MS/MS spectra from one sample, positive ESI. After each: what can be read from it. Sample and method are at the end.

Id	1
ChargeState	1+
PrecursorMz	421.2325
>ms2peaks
119.086   2.3 (C9H11+)
120.147   2.5
141.088   2.9 (C6H14NaO2+)
146.982   43.6 (C2H5NaO4P+)
203.045   6.6 (C6H13NaO4P+)
221.055   9.7 (C6H15NaO5P+)
236.005   2.3
292.745   2.4
321.144   35.1 (C12H27NaO6P+ (loss of C6H12O))
421.233   100.0 (C18H39NaO7P+ (precursor))
END
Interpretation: C18H39NaO7P+; most likely C18H39O7P as [M+Na]+. No structure assigned. Likely class: Organic phosphoric acids and derivatives. Confidence 1.00. Eluted at 10.4 min.
Possible structures for C18H39O7P [M+Na]+ (probability): Tri(butoxyethyl)phosphate, CCCCOCCOP(=O)(OCCOCCCC)OCCOCCCC (0.17); something else (0.83)

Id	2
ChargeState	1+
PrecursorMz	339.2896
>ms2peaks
81.070   26.4 (C6H9+)
95.086   51.7 (C7H11+)
107.086   18.6 (C8H11+)
109.101   100.0 (C8H13+)
121.101   25.1 (C9H13+)
123.117   34.6 (C9H15+)
137.096   22.9 (C9H13O+)
149.133   23.3 (C11H17+ (loss of C10H22O3))
151.148   46.0 (C11H19+ (loss of C10H20O3))
321.279   44.7 (C21H37O2+ (loss of H2O))
END
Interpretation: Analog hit: FA 20:2 | [M+H]+ | delta +30.0106 | +CH2O. So [M+H]+ of C21H38O3. Treat the relationship as a lead only. Eluted at 10.8 min.

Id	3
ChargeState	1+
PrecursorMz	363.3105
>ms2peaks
85.101   12.4 (C6H13+)
89.060   100.0
133.086   21.7
155.853   6.5
177.111   7.8
210.135   6.5
212.195   6.2
251.046   10.8
261.764   6.8
343.349   7.8
END
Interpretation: C20H43O5+; most likely C20H42O5 as [M+H]+. No structure assigned. Likely class: Organooxygen compounds. Confidence 0.95. Eluted at 10.9 min.
Possible structures for C20H42O5 [M+H]+ (probability): 3,6,9,12-Tetraoxatetracosan-1-ol, CCCCCCCCCCCCOCCOCCOCCOCCO (0.49); 2-[2-[2-[2-(3-methylundecoxy)ethoxy]ethoxy]ethoxy]ethanol, CCCCCCCCC(C)CCOCCOCCOCCOCCO (0.04); something else (0.47)

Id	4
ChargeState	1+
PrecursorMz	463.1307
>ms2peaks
149.045   31.8
167.056   44.3
223.064   82.0
225.043   62.4
227.023   27.9
229.002   7.9
281.051   18.2
283.031   9.6
299.062   100.0 (C16H9F2N2O2+ (loss of C7H13FOS))
355.071   11.7
END
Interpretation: C23H25F3N2O5S, [M+H-2H2O]+, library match (level 2). SMILES CC1CN(c2ccc(OC(F)(F)F)cc2)CC(C)N1S(=O)(=O)c1cccc2c1CC(C(=O)O)C2 Regioisomers cannot be ruled out by MS2. Eluted at 10.9 min.

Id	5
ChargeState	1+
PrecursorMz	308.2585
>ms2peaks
87.044   44.0 (C4H7O2+)
98.060   34.2 (C5H8NO+)
104.071   95.1 (C4H10NO2+)
116.071   56.0 (C5H10NO2+ (loss of C14H24))
170.118   65.0 (C9H16NO2+ (loss of C10H18))
172.133   67.3 (C9H18NO2+ (loss of C10H16))
184.133   26.9 (C10H18NO2+ (loss of C9H16))
238.181   42.8 (C14H24NO2+ (loss of C5H10))
240.196   100.0 (C14H26NO2+ (loss of C5H8))
308.259   91.4 (C19H34NO2+ (precursor))
END
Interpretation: Ion formula C19H34NO2+; adduct and structure open. Confidence 1.00. Eluted at 7.0 min.

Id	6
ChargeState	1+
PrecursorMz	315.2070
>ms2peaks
200.131   7.4 (C13H16N2+•)
213.138   3.1 (C14H17N2+ (loss of C5H10O2))
227.154   9.0 (C15H19N2+ (loss of C4H8O2))
241.170   4.6 (C16H21N2+ (loss of C3H6O2))
242.178   12.5 (C16H22N2+•)
244.121   2.1 (C14H16N2O2+•)
259.144   15.6 (C15H19N2O2+ (loss of C4H8))
271.145   2.8 (C16H19N2O2+ (loss of C3H8))
300.184   17.7 (C18H24N2O2+•)
315.207   100.0 (C19H27N2O2+ (precursor))
END
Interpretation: Ion formula C19H27N2O2+; adduct and structure open. Confidence 0.99. Eluted at 7.2 min.

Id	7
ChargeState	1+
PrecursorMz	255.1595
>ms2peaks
95.086   7.1 (C7H11+ (loss of C7H12O4))
109.101   24.6 (C8H13+ (loss of C6H10O4))
125.096   5.5 (C8H13O+ (loss of C6H10O3))
135.080   4.9 (C9H11O+ (loss of C5H12O3))
137.096   6.2 (C9H13O+ (loss of C5H10O3))
139.076   15.3 (C8H11O2+ (loss of C6H12O2))
149.133   16.9 (C11H17+ (loss of C3H6O4))
151.148   10.5 (C11H19+ (loss of C3H4O4))
167.143   11.7 (C11H19O+ (loss of C3H4O3))
195.138   100.0 (C12H19O2+ (loss of C2H4O2))
END
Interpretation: C14H23O4+; most likely C14H22O4 as [M+H]+. No structure assigned. Confidence 0.91. Eluted at 8.5 min.

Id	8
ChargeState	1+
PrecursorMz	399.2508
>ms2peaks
83.086   44.8 (C6H11+)
94.057   3.2
98.984   53.7 (H4O4P+)
101.096   40.2 (C6H13O+)
125.000   12.3 (C2H6O4P+)
142.122   4.8
143.011   24.6 (C2H8O5P+)
199.073   100.0 (C6H16O5P+)
225.087   3.6
299.161   21.7 (C12H28O6P+ (loss of C6H12O))
END
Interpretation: Level 3: C18H39O7P | [M+H]+ | Tri(butoxyethyl)phosphate or isomer | CCCCOCCOP(=O)(OCCOCCCC)OCCOCCCC. Compound class: Organic acids and derivatives > Organic phosphoric acids and derivatives. Eluted at 10.4 min.

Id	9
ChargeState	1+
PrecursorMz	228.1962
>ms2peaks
81.070   43.1 (C6H9+ (loss of C7H17NO2))
83.086   31.3 (C6H11+ (loss of C7H15NO2))
93.070   23.6 (C7H9+ (loss of C6H17NO2))
95.086   100.0 (C7H11+ (loss of C6H15NO2))
97.101   24.9 (C7H13+ (loss of C6H13NO2))
109.101   60.1 (C8H13+ (loss of C5H13NO2))
119.086   36.7 (C9H11+ (loss of C4H15NO2))
133.101   45.8 (C10H13+ (loss of C3H13NO2))
147.117   22.9 (C11H15+ (loss of C2H11NO2))
175.148   91.0 (C13H19+ (loss of 2 H2O + NH3))
END
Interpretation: Ion formula C13H26NO2+; adduct and structure open. Likely class: Fatty Acyls. Confidence 1.00. Eluted at 8.3 min.

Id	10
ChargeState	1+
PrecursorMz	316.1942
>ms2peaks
93.070   6.5 (C7H9+)
106.086   4.4 (C4H12NO2+)
113.042   9.4 (C6H9S+)
127.058   7.7 (C7H11S+ (loss of C9H19NO3))
135.117   13.7 (C10H15+ (loss of C6H15NO3S))
169.105   100.0 (C10H17S+ (loss of C6H13NO3))
186.131   15.4 (C10H20NS+ (loss of C6H10O3))
187.116   4.6 (C10H19OS+ (loss of C6H11NO2))
215.110   89.3 (C11H19O2S+ (loss of C5H11NO))
232.137   31.0 (C11H22NO2S+ (loss of C5H8O))
END
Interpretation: C16H30NO3S+; most likely C16H29NO3S as [M+H]+. No structure assigned. Confidence 0.94. Eluted at 9.9 min.

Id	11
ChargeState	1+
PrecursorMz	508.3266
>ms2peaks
91.054   8.2 (C7H7+)
93.070   8.3 (C7H9+)
110.096   51.1 (C7H12N+)
231.139   4.9
405.363   4.6
434.325   7.8 (C26H44NO4+ (loss of C2H2O3))
490.316   53.2 (C28H44NO6+ (loss of H2O))
508.327   100.0 (C28H46NO7+ (precursor))
END
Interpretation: Ion formula C28H46NO7+; adduct and structure open. Confidence 0.97. Eluted at 6.3 min.

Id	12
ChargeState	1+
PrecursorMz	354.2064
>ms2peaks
238.086   3.7 (C15H12NO2+ (loss of C7H16O))
252.104   4.2
253.111   3.8
254.117   5.2 (C16H16NO2+ (loss of C6H12O))
266.119   6.0 (C17H16NO2+ (loss of C5H12O))
290.190   6.4 (C21H24N+ (loss of CH2O2 + H2O))
308.202   13.0 (C21H26NO+ (loss of CH2O2))
318.186   5.4 (C22H24NO+ (loss of 2 H2O))
336.196   52.2 (C22H26NO2+ (loss of H2O))
354.207   100.0 (C22H28NO3+ (precursor))
END
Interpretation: Ion formula C22H28NO3+; adduct and structure open. Confidence 1.00. Eluted at 10.2 min.

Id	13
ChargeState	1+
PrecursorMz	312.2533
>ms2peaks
81.070   7.6 (C6H9+)
95.086   9.3 (C7H11+)
109.101   7.1 (C8H13+)
114.128   10.0 (C7H16N+ (loss of C11H18O3))
133.101   6.8 (C10H13+ (loss of C8H21NO3))
217.195   8.9 (C16H25+ (loss of C2H9NO3))
235.206   10.4 (C16H27O+ (loss of C2H7NO2))
252.232   13.7 (C16H30NO+ (loss of C2H4O2))
270.243   18.5 (C16H32NO2+ (loss of C2H2O))
312.253   100.0 (C18H34NO3+ (precursor))
END
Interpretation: Ion formula C18H34NO3+; adduct and structure open. Confidence 0.99. Eluted at 10.4 min.

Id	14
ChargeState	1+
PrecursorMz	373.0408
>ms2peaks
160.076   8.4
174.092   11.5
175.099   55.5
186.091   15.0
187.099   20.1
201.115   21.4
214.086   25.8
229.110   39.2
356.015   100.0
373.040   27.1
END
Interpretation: Unassigned. Eluted at 6.3 min.

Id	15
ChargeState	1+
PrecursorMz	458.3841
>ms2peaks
83.086   42.4 (C6H11+)
97.065   4.5 (C6H9O+)
100.112   16.5 (C6H14N+)
107.085   6.8 (C8H11+)
118.123   100.0 (C6H16NO+)
144.102   11.4 (C7H14NO2+)
153.128   8.6 (C10H17O+)
252.233   11.7 (C16H30NO+)
270.243   90.5 (C16H32NO2+ (loss of C10H20O3))
288.254   9.5 (C16H34NO3+ (loss of C10H18O2))
END
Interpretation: Ion formula C26H52NO5+; adduct and structure open. Likely class: Fatty Acyls. Confidence 1.00. Eluted at 10.9 min.

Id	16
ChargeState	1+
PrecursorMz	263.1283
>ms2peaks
91.075   14.7 (C4H11O2+ (loss of C11H8O2))
101.023   39.7 (C4H5O3+ (loss of C11H14O))
109.028   100.0 (C6H5O2+ (loss of C9H14O2))
159.065   21.7 (C7H11O4+ (loss of C8H8))
173.082   3.7
175.113   3.8
179.070   4.5 (C10H11O3+ (loss of C5H8O))
217.123   6.0 (C14H17O2+ (loss of CH2O2))
245.117   5.6 (C15H17O3+ (loss of H2O))
263.128   67.2 (C15H19O4+ (precursor))
END
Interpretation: Ion formula C15H19O4+; adduct and structure open. Confidence 0.97. Eluted at 6.7 min.

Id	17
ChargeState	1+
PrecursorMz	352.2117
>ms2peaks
121.065   18.9 (C8H9O+)
239.143   19.9 (C17H19O+ (loss of C2H11NO4))
257.154   29.4 (C17H21O2+ (loss of C2H9NO3))
271.168   13.8
275.165   13.5 (C17H23O3+ (loss of C2H7NO2))
281.153   16.4 (C19H21O2+ (loss of H9NO3))
299.164   70.5 (C19H23O3+ (loss of 2 H2O + NH3))
317.174   100.0 (C19H25O4+ (loss of H2O + NH3))
335.149   24.4
335.187   20.6 (C19H27O5+ (loss of NH3))
END
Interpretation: C19H30NO5+; most likely C19H26O5 as [M+NH4]+. No structure assigned. Confidence 0.90. Eluted at 6.3 min.

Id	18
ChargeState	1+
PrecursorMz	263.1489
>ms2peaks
91.075   6.5 (C4H11O2+ (loss of C8H12O4))
101.024   19.0 (C4H5O3+ (loss of C8H18O3))
109.028   100.0 (C6H5O2+ (loss of C6H18O4))
159.065   8.7 (C7H11O4+ (loss of C5H12O2))
181.822   5.9
END
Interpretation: Ion formula C12H23O6+; adduct and structure open. Confidence 0.93. Eluted at 6.7 min.
Possible structures for C12H22O6 [M+H]+ (probability): CCC=CCCOC1OC(CO)C(O)C(O)C1O (0.05); COCC1OC(OC)C2OC(C)(C)OC2C1OC (0.04); CC(C)=CCCOC1OC(CO)C(O)C(O)C1O (in silico) (0.03); something else (0.88)

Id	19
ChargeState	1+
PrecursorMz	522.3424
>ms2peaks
81.070   8.5 (C6H9+)
82.066   4.8 (C5H8N+)
93.070   8.8 (C7H9+)
110.096   59.2 (C7H12N+)
112.889   4.6
425.898   4.7
448.343   7.8 (C27H46NO4+ (loss of C2H2O3))
486.321   9.1 (C29H44NO5+ (loss of 2 H2O))
504.331   46.5 (C29H46NO6+ (loss of H2O))
522.343   100.0 (C29H48NO7+ (precursor))
END
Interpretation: C29H48NO7+; most likely C29H47NO7 as [M+H]+. No structure assigned. Confidence 0.86. Eluted at 6.7 min.

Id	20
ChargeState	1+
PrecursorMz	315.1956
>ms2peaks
117.070   3.5
171.081   4.5 (C12H11O+ (loss of C8H16O2))
187.112   100.0 (C13H15O+ (loss of C7H12O2))
199.112   4.9 (C14H15O+ (loss of C6H12O2))
227.143   3.1 (C16H19O+ (loss of C4H8O2))
229.195   18.5
269.190   6.7 (C19H25O+ (loss of CH2O2))
297.185   15.1
315.196   32.9 (C20H27O3+ (precursor))
END
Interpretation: Level 3: C20H26O3 | [M+H]+ | 1,4a-dimethyl-9-oxo-7-propan-2-yl-3,4,10,10a-tetrahydro-2H-phenanthrene-1-carboxylic acid or isomer | CC(C)c1ccc2c(c1)C(=O)CC1C(C)(C(=O)O)CCCC21C. Compound class: Lipids and lipid-like molecules / Prenol lipids. Eluted at 10.2 min.

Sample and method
Source given for the study: environmental samples
Instrument: Q Exactive
Material: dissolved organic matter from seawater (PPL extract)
Extract: solid phase extraction (PPL), methanol
Method: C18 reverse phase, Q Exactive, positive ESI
Setting: oxycline
Study: Lab ETNP 2017 and 2018
Accession: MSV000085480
